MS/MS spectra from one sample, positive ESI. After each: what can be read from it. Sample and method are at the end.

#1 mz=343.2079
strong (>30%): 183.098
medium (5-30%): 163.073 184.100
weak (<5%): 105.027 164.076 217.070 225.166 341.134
The ion is C16H32NaO6+. Confidence 0.97. Elutes at 89 s.
Fragment ions: m/z 183.098 C8H16NaO3+

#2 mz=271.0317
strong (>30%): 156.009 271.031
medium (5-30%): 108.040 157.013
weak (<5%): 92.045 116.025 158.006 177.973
Putatively sulfamethizole (C9H10N4O2S2, [M+H]+): Cc1nnc(NS(=O)(=O)c2ccc(N)cc2)s1 Stereochemistry is not determined. Class: Benzenoids > Benzene and substituted derivatives. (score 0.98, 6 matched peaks). Elutes at 145 s.

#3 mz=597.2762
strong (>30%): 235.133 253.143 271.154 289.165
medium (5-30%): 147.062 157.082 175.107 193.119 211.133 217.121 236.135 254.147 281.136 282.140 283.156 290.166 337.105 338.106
C26H45O15+; most likely C26H44O15 as [M+H]+. No structure assigned. Confidence 0.92. Elutes at 154 s.
Fragment ions: m/z 289.165 C14H25O6+ | m/z 281.136 C15H21O5+ | m/z 271.154 C14H23O5+ | m/z 253.143 C14H21O4+ | m/z 235.133 C14H19O3+ | m/z 217.121 C14H17O2+ | m/z 211.133 C12H19O3+

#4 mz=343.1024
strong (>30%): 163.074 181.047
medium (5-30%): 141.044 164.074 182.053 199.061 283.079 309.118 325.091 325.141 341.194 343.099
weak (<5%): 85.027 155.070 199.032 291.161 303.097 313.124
The ion is C15H19O9+. Confidence 0.99. Elutes at 158 s.
Fragment ions: m/z 343.099 precursor | m/z 325.091 C15H17O8+ | m/z 283.079 C13H15O7+ | m/z 199.061 C9H11O5+ | m/z 181.047 C9H9O4+ | m/z 163.074 C10H11O2+ | m/z 155.070 C8H11O3+ | m/z 85.027 C4H5O2+

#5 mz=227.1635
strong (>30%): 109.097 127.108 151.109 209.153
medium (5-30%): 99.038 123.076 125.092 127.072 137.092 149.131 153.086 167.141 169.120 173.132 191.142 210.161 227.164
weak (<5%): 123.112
C13H23O3+; most likely C13H22O3 as [M+H]+. No structure assigned. Confidence 0.96. Elutes at 164 s.
Fragment ions: m/z 227.164 precursor | m/z 209.153 C13H21O2+ | m/z 191.142 C13H19O+ | m/z 173.132 C13H17+ | m/z 169.120 C10H17O2+ | m/z 167.141 C11H19O+ | m/z 151.109 C10H15O+ | m/z 149.131 C11H17+

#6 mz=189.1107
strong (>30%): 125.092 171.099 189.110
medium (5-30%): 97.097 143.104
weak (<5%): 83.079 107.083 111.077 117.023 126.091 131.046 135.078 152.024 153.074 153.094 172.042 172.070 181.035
Azelaic acid, C9H16O4, [M+H]+, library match (level 2). SMILES O=C(O)CCCCCCCC(=O)O In shorthand, FA 9:1;O2. (Fatty Acyls). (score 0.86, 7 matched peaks). Elutes at 168 s.
Fragment ions: m/z 189.110 precursor | m/z 171.099 C9H15O3+ | m/z 135.078 C9H11O+

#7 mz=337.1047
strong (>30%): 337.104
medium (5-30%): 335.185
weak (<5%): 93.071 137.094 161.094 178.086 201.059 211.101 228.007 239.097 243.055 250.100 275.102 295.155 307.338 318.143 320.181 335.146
Not annotated. Elutes at 185 s.

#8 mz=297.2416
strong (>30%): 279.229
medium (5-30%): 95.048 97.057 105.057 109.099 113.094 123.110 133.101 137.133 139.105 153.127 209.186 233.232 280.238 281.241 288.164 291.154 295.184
The ion is C18H33O3+. Confidence 0.99. Elutes at 227 s.
Fragment ions: m/z 279.229 C18H31O2+ | m/z 153.127 C10H17O+ | m/z 137.133 C10H17+ | m/z 133.101 C10H13+ | m/z 113.094 C7H13O+ | m/z 95.048 C6H7O+

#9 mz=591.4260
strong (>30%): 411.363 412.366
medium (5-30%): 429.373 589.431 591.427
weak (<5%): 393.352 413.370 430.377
C35H59O7+; most likely C35H58O7 as [M+H]+. No structure assigned. Confidence 0.95. Elutes at 316 s.
Fragment ions: m/z 591.427 precursor | m/z 429.373 C29H49O2+ | m/z 411.363 C29H47O+
Structure candidates for C35H58O7 [M+H]+, most likely first: CCC(CCC(C)C1CCC2C3C(=O)C=C4CC(OC5OC(CO)C(O)C(O)C5O)CCC4(C)C3CCC12C)C(C)C: 0.47 | not listed: 0.53

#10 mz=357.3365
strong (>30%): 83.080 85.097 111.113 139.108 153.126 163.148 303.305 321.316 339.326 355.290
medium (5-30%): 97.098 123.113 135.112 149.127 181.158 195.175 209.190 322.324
C22H45O3+; most likely C22H44O3 as [M+H]+. No structure assigned. Likely class: Fatty Acyls. Confidence 0.96. Elutes at 326 s.
Fragment ions: m/z 339.326 C22H43O2+ | m/z 321.316 C22H41O+ | m/z 303.305 C22H39+ | m/z 195.175 C13H23O+ | m/z 181.158 C12H21O+ | m/z 163.148 C12H19+ | m/z 153.126 C10H17O+

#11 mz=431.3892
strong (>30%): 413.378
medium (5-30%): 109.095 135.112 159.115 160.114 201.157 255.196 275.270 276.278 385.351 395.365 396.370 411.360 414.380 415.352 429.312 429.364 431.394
Tentative composition C29H51O2+. Confidence 0.85. Elutes at 340 s.
Fragment ions: m/z 415.352 C28H47O2+ | m/z 413.378 C29H49O+ | m/z 395.365 C29H47+ | m/z 275.270 C20H35+ | m/z 159.115 C12H15+

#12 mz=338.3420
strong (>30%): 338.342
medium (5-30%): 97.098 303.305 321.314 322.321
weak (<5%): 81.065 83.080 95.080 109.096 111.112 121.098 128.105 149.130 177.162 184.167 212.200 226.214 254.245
C22H44NO+; most likely C22H43NO as [M+H]+. No structure assigned. Likely class: Fatty Acyls. Confidence 0.97. Elutes at 355 s.
Fragment ions: m/z 338.342 precursor | m/z 321.314 C22H41O+ | m/z 303.305 C22H39+ | m/z 254.245 C16H32NO+ | m/z 226.214 C14H28NO+ | m/z 212.200 C13H26NO+ | m/z 184.167 C11H22NO+ | m/z 177.162 C13H21+ | m/z 149.130 C11H17+

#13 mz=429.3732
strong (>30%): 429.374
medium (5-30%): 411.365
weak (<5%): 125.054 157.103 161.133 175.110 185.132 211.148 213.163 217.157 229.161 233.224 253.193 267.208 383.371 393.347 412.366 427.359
The ion is C29H49O2+. Confidence 0.94. Elutes at 365 s.
Fragment ions: m/z 429.374 precursor | m/z 411.365 C29H47O+ | m/z 393.347 C29H45+ | m/z 233.224 C17H29+ | m/z 217.157 C15H21O+ | m/z 213.163 C16H21+ | m/z 211.148 C16H19+ | m/z 185.132 C14H17+ | m/z 175.110 C12H15O+ | m/z 161.133 C12H17+

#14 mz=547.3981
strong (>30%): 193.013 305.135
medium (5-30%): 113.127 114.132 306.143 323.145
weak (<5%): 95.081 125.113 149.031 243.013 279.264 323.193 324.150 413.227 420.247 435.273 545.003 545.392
C33H55O6+; most likely C33H54O6 as [M+H]+. No structure assigned. Likely class: Benzene and substituted derivatives. Confidence 0.94. Elutes at 430 s.
Fragment ions: m/z 435.273 C25H39O6+ | m/z 323.145 C17H23O6+ | m/z 305.135 C17H21O5+ | m/z 193.013 C9H5O5+
Structure candidates for C33H54O6 [M+H]+, most likely first: Tris(2-ethylhexyl)trimellitate, CCCCC(CC)COC(=O)c1ccc(C(=O)OCC(CC)CCCC)c(C(=O)OCC(CC)CCCC)c1: 0.30 | trioctyl benzene-1,2,4-tricarboxylate, CCCCCCCCOC(=O)c1ccc(C(=O)OCCCCCCCC)c(C(=O)OCCCCCCCC)c1: 0.18 | tris(2-methylheptyl) benzene-1,2,4-tricarboxylate, CCCCCC(C)COC(=O)c1ccc(C(=O)OCC(C)CCCCC)c(C(=O)OCC(C)CCCCC)c1: 0.14 | not listed: 0.38

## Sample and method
Species: Homo sapiens
Instrument: maXis
Sample metadata: material: skin; clinical group: healthy
Study: DrugMetabolism
